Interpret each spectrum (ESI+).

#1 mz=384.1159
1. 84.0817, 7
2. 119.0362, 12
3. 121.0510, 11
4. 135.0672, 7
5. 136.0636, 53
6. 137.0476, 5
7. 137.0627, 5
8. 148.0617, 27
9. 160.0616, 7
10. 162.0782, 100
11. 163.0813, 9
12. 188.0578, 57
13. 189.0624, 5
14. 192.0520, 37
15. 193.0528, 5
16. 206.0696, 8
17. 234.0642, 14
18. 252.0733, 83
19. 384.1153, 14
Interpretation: S-N6-succinyladenosine, C14H17N5O8, [M+H]+, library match (level 2). SMILES O=C(O)CC(Nc1ncnc2c1ncn2C1OC(CO)C(O)C1O)C(=O)O. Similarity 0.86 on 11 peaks. tR 2.3 min.
Assigned peaks: m/z 136.0636 C5H6N5+ protonated adenine | m/z 206.0696 C8H8N5O2+ | m/z 384.1153 C14H18N5O8+ precursor

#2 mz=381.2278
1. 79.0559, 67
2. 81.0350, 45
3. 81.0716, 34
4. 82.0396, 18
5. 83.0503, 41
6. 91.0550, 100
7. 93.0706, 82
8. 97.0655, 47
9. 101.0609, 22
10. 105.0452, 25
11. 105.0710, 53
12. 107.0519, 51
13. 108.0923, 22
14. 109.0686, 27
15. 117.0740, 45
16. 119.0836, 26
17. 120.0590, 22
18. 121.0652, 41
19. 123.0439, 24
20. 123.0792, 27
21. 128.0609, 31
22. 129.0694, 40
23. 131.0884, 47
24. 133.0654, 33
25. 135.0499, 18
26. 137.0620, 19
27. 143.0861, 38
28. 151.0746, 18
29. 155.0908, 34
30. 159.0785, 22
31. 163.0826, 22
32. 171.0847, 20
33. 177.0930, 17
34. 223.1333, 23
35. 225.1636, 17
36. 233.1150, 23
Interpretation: Ion formula C21H33O6+; adduct and structure open. tR 3.0 min.
Assigned peaks: m/z 79.0559 C6H7+ | m/z 81.0350 C5H5O+ | m/z 81.0716 C6H9+ | m/z 83.0503 C5H7O+ | m/z 91.0550 C7H7+ | m/z 93.0706 C7H9+ | m/z 97.0655 C6H9O+ | m/z 101.0609 C5H9O2+ | m/z 105.0710 C8H9+ | m/z 121.0652 C8H9O+ | m/z 123.0439 C7H7O2+ | m/z 133.0654 C9H9O+ | m/z 137.0620 C8H9O2+ | m/z 143.0861 C11H11+ | m/z 177.0930 C11H13O2+ | m/z 223.1333 C13H19O3+

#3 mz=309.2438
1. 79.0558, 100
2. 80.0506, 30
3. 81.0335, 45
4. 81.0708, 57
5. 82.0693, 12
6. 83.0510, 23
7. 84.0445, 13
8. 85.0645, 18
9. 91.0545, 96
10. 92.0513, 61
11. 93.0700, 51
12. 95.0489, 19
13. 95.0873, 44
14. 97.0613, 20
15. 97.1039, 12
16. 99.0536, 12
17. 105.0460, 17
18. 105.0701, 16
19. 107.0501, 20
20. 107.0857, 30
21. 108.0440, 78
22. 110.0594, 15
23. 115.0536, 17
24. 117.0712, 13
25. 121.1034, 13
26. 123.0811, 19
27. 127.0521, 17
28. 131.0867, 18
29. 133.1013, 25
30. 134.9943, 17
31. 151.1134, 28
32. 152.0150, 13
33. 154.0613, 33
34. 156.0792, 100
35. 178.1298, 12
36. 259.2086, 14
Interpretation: Ion formula C19H33O3+; adduct and structure open. tR 3.2 min.
Assigned peaks: m/z 79.0558 C6H7+ | m/z 81.0335 C5H5O+ | m/z 81.0708 C6H9+ | m/z 83.0510 C5H7O+ | m/z 85.0645 C5H9O+ | m/z 91.0545 C7H7+ | m/z 93.0700 C7H9+ | m/z 95.0489 C6H7O+ | m/z 95.0873 C7H11+ | m/z 105.0701 C8H9+ | m/z 107.0501 C7H7O+ | m/z 107.0857 C8H11+ | m/z 117.0712 C9H9+ | m/z 121.1034 C9H13+ | m/z 123.0811 C8H11O+ | m/z 131.0867 C10H11+ | m/z 133.1013 C10H13+ | m/z 151.1134 C10H15O+ | m/z 259.2086 C18H27O+ (CH6O2 lost)

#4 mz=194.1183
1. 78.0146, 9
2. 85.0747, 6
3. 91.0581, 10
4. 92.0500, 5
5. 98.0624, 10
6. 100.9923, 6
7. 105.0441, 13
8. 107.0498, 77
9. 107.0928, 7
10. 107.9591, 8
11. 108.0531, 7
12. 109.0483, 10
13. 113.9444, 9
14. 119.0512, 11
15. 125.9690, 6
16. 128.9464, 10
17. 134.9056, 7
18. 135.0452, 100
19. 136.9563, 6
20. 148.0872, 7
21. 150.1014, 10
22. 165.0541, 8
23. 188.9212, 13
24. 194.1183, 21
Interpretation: Ion formula C11H16NO2+; adduct and structure open. tR 2.3 min.
Assigned peaks: m/z 92.0500 C6H6N+ | m/z 107.0498 C7H7O+ (C4H9NO lost) | m/z 119.0512 C8H7O+ (C3H9NO lost) | m/z 135.0452 C8H7O2+ (C3H9N lost) | m/z 194.1183 C11H16NO2+ precursor

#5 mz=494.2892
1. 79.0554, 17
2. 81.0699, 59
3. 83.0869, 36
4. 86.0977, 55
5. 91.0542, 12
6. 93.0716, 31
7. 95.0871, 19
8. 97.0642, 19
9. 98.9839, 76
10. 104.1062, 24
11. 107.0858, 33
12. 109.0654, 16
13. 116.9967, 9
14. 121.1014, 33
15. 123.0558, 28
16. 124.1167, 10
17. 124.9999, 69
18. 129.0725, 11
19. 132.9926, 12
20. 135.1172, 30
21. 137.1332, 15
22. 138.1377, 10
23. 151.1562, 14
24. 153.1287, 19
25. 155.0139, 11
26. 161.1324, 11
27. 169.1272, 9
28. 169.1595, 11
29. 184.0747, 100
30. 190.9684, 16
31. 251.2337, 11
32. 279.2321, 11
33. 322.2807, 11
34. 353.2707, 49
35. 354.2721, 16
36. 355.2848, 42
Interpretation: Ion formula C23H45NO8P+; adduct and structure open. tR 3.2 min.
Assigned peaks: m/z 79.0554 C6H7+ | m/z 81.0699 C6H9+ | m/z 83.0869 C6H11+ | m/z 86.0977 C5H12N+ | m/z 91.0542 C7H7+ | m/z 93.0716 C7H9+ | m/z 95.0871 C7H11+ | m/z 97.0642 C6H9O+ | m/z 98.9839 H4O4P+ | m/z 107.0858 C8H11+ | m/z 109.0654 C7H9O+ | m/z 121.1014 C9H13+ | m/z 124.9999 C2H6O4P+ | m/z 135.1172 C10H15+ | m/z 137.1332 C10H17+ | m/z 153.1287 C10H17O+ | m/z 161.1324 C12H17+ | m/z 169.1595 C11H21O+ | m/z 184.0747 C5H15NO4P+ | m/z 279.2321 C18H31O2+ | m/z 353.2707 C21H37O4+ | m/z 355.2848 C21H39O4+

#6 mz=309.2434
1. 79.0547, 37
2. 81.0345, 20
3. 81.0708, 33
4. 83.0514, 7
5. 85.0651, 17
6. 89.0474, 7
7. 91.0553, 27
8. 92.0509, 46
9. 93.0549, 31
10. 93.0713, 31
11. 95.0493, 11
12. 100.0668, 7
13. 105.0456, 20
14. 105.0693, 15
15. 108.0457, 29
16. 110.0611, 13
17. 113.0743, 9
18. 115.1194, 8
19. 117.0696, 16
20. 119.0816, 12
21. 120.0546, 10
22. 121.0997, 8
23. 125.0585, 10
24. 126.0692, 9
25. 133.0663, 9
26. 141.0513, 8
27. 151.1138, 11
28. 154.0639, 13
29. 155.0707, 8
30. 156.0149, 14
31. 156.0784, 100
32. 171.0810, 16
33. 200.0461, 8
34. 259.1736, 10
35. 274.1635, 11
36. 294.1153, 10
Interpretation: Ion formula C19H33O3+; adduct and structure open. tR 3.2 min.
Assigned peaks: m/z 79.0547 C6H7+ | m/z 81.0345 C5H5O+ | m/z 81.0708 C6H9+ | m/z 85.0651 C5H9O+ | m/z 91.0553 C7H7+ | m/z 93.0549 C3H9O3+ | m/z 93.0713 C7H9+ | m/z 95.0493 C6H7O+ | m/z 117.0696 C9H9+ | m/z 133.0663 C9H9O+ | m/z 151.1138 C10H15O+ | m/z 155.0707 C8H11O3+

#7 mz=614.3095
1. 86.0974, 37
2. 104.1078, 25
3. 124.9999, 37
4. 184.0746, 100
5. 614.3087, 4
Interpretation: Ion formula C28H50NNaO10P+; adduct and structure open. This ion alone may not settle the call. tR 2.9 min.
Assigned peaks: m/z 86.0974 C5H12N+ | m/z 104.1078 C5H14NO+ | m/z 614.3087 C28H50NNaO10P+ precursor

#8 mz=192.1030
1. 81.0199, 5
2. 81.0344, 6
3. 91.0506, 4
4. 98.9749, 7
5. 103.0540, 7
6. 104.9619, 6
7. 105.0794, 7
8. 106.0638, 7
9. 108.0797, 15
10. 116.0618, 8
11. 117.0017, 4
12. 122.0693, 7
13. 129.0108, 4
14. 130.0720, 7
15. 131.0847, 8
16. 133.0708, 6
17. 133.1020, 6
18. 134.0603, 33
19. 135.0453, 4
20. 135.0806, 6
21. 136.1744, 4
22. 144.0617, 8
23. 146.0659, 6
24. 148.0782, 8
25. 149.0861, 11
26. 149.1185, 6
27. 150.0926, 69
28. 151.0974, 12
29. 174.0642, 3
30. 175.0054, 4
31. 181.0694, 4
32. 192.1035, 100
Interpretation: Ion formula C11H14NO2+; adduct and structure open. tR 2.6 min.
Assigned peaks: m/z 81.0344 C5H5O+ | m/z 103.0540 C8H7+ (C3H7NO2 lost) | m/z 133.1020 C10H13+ (CHNO2 lost) | m/z 134.0603 C8H8NO+ (C3H6O lost) | m/z 135.0453 C8H7O2+ (C3H7N lost) | m/z 135.0806 C9H11O+ (C2H3NO lost) | m/z 148.0782 C9H10NO+ (C2H4O lost) | m/z 150.0926 C9H12NO+ (C2H2O lost) | m/z 192.1035 C11H14NO2+ precursor

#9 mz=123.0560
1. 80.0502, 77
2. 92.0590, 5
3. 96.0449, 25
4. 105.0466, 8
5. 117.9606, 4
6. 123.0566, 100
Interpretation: Ion formula C6H7N2O+; adduct and structure open. tR 2.6 min.
Assigned peaks: m/z 80.0502 C5H6N+ (HNCO lost) | m/z 96.0449 C5H6NO+ (HCN lost) | m/z 105.0466 C6H5N2+ (H2O lost) | m/z 123.0566 C6H7N2O+ precursor

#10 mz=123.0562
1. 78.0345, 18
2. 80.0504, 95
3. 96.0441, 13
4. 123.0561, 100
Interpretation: Best structure, with high confidence: Nicotinamide, NC(=O)c1cccnc1 (C6H6N2O, [M+H]+). tR 2.0 min.
Candidates for C6H6N2O [M+H]+, with the chance of each: Nicotinamide, NC(=O)c1cccnc1, p=90% | none of these, p=10%
Assigned peaks: m/z 78.0345 C5H4N+ (CH3NO lost) | m/z 80.0504 C5H6N+ (HNCO lost) | m/z 96.0441 C5H6NO+ (HCN lost) | m/z 123.0561 C6H7N2O+ precursor

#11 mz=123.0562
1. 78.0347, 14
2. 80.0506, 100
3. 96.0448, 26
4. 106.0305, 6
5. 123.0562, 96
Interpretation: Best structure, with high confidence: Nicotinamide, NC(=O)c1cccnc1 (C6H6N2O, [M+H]+). tR 2.1 min.
Candidates for C6H6N2O [M+H]+, with the chance of each: Nicotinamide, NC(=O)c1cccnc1, p=90% | none of these, p=10%
Assigned peaks: m/z 78.0347 C5H4N+ (CH3NO lost) | m/z 80.0506 C5H6N+ (HNCO lost) | m/z 96.0448 C5H6NO+ (HCN lost) | m/z 106.0305 C6H4NO+ (NH3 lost) | m/z 123.0562 C6H7N2O+ precursor

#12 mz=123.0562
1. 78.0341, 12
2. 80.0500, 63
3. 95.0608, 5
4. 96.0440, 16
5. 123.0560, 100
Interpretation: Best structure, with high confidence: Nicotinamide, NC(=O)c1cccnc1 (C6H6N2O, [M+H]+). tR 1.8 min.
Candidates for C6H6N2O [M+H]+, with the chance of each: Nicotinamide, NC(=O)c1cccnc1, p=90% | none of these, p=10%
Assigned peaks: m/z 78.0341 C5H4N+ (CH3NO lost) | m/z 80.0500 C5H6N+ (HNCO lost) | m/z 95.0608 C5H7N2+ (CO lost) | m/z 96.0440 C5H6NO+ (HCN lost) | m/z 123.0560 C6H7N2O+ precursor

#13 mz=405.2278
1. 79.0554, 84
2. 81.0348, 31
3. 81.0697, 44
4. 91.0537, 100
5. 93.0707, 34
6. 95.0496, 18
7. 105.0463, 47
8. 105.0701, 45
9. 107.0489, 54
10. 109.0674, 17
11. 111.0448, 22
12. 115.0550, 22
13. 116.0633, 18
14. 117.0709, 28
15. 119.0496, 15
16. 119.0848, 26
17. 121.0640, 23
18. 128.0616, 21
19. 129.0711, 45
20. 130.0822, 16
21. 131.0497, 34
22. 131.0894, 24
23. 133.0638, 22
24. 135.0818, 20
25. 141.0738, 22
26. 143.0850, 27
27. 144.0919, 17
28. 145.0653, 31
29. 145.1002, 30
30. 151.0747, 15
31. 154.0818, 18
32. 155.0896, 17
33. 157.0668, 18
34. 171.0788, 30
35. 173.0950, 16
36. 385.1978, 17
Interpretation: Ion C23H33O6+, likely [M+H]+ of C23H32O6; structure open. tR 3.0 min.
Assigned peaks: m/z 79.0554 C6H7+ | m/z 81.0348 C5H5O+ | m/z 81.0697 C6H9+ | m/z 91.0537 C7H7+ | m/z 93.0707 C7H9+ | m/z 95.0496 C6H7O+ | m/z 105.0701 C8H9+ | m/z 107.0489 C7H7O+ | m/z 111.0448 C6H7O2+ | m/z 115.0550 C9H7+ | m/z 117.0709 C9H9+ | m/z 119.0496 C8H7O+ | m/z 129.0711 C10H9+ | m/z 131.0497 C9H7O+ | m/z 135.0818 C9H11O+ | m/z 145.0653 C10H9O+ | m/z 157.0668 C11H9O+

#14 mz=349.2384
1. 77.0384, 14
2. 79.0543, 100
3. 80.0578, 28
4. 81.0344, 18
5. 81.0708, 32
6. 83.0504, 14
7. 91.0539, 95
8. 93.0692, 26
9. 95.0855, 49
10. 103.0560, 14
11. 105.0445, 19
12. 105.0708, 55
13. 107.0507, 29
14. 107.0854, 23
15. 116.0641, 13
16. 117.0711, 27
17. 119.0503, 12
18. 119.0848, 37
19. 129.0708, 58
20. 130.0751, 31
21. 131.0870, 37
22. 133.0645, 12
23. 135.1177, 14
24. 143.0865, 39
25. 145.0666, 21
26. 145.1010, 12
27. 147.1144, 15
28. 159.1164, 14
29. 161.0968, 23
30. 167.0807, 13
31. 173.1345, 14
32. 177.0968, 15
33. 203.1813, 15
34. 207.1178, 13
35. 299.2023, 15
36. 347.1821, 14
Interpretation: Ion formula C21H33O4+; adduct and structure open. tR 3.2 min.
Assigned peaks: m/z 77.0384 C6H5+ | m/z 79.0543 C6H7+ | m/z 81.0344 C5H5O+ | m/z 81.0708 C6H9+ | m/z 83.0504 C5H7O+ | m/z 91.0539 C7H7+ | m/z 95.0855 C7H11+ | m/z 103.0560 C8H7+ | m/z 105.0708 C8H9+ | m/z 107.0507 C7H7O+ | m/z 107.0854 C8H11+ | m/z 117.0711 C9H9+ | m/z 119.0503 C8H7O+ | m/z 129.0708 C10H9+ | m/z 131.0870 C10H11+ | m/z 133.0645 C9H9O+ | m/z 135.1177 C10H15+ | m/z 143.0865 C11H11+ | m/z 145.0666 C10H9O+ | m/z 145.1010 C11H13+ | m/z 161.0968 C11H13O+ | m/z 173.1345 C13H17+ | m/z 203.1813 C15H23+ | m/z 299.2023 C20H27O2+ (CH6O2 lost)

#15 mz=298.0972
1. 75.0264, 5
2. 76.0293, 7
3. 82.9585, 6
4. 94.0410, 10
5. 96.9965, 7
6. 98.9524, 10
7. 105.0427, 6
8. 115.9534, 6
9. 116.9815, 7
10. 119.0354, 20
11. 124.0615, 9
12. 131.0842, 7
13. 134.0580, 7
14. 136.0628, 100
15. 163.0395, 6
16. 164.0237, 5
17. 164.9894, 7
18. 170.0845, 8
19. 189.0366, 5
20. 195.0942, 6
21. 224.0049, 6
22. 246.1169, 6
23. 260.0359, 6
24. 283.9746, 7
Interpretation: Ion C11H16N5O3S+, likely [M+H]+ of C11H15N5O3S; structure open. tR 1.9 min.
Candidates for C11H15N5O3S [M+H]+, with the chance of each: 5'-methylthioadenosine, CSCC1OC(n2cnc3c(N)ncnc32)C(O)C1O, p=14% | CSC1C(O)C(CO)OC1n1cnc2c(N)ncnc21, p=12% | CC1(n2cnc3c(N)ncnc32)OC(CO)C(O)C1S, p=5% | CSC1C(CO)OC(n2cnc3c(N)ncnc32)C1O, p=5% | none of these, p=64%
Assigned peaks: m/z 75.0264 C3H7S+ | m/z 94.0410 C4H4N3+ | m/z 96.9965 CH5O3S+ | m/z 119.0354 C5H3N4+ | m/z 134.0580 C3H8N3O3+ | m/z 136.0628 C5H6N5+

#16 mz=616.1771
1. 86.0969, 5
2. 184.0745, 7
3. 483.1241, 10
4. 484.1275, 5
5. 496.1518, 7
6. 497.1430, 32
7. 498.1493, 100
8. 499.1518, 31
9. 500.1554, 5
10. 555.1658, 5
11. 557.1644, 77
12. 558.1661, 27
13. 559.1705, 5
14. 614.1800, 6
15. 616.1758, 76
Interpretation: No confident match or formula. tR 3.1 min.

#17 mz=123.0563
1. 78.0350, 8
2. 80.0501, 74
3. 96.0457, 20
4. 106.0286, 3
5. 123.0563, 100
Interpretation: Best structure, with high confidence: Nicotinamide, NC(=O)c1cccnc1 (C6H6N2O, [M+H]+). tR 2.0 min.
Candidates for C6H6N2O [M+H]+, with the chance of each: Nicotinamide, NC(=O)c1cccnc1, p=91% | none of these, p=9%
Assigned peaks: m/z 78.0350 C5H4N+ (CH3NO lost) | m/z 80.0501 C5H6N+ (HNCO lost) | m/z 96.0457 C5H6NO+ (HCN lost) | m/z 106.0286 C6H4NO+ (NH3 lost) | m/z 123.0563 C6H7N2O+ precursor

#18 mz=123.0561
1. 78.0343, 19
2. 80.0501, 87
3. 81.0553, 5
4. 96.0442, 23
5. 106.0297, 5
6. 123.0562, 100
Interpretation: Best structure, with high confidence: Nicotinamide, NC(=O)c1cccnc1 (C6H6N2O, [M+H]+). tR 2.0 min.
Candidates for C6H6N2O [M+H]+, with the chance of each: Nicotinamide, NC(=O)c1cccnc1, p=91% | none of these, p=9%
Assigned peaks: m/z 78.0343 C5H4N+ (CH3NO lost) | m/z 80.0501 C5H6N+ (HNCO lost) | m/z 96.0442 C5H6NO+ (HCN lost) | m/z 106.0297 C6H4NO+ (NH3 lost) | m/z 123.0562 C6H7N2O+ precursor

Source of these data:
Organism or sample type: Mus musculus
Acquired on: maXis
Preparation in this study: Two-step extraction: 50% methanol then 3:1 dichloromethane:methanol. Kinetex C8 50x2.1 mm column, water and acetonitrile with 0.1% formic acid, maXis QTOF mass spectrometer.
Sample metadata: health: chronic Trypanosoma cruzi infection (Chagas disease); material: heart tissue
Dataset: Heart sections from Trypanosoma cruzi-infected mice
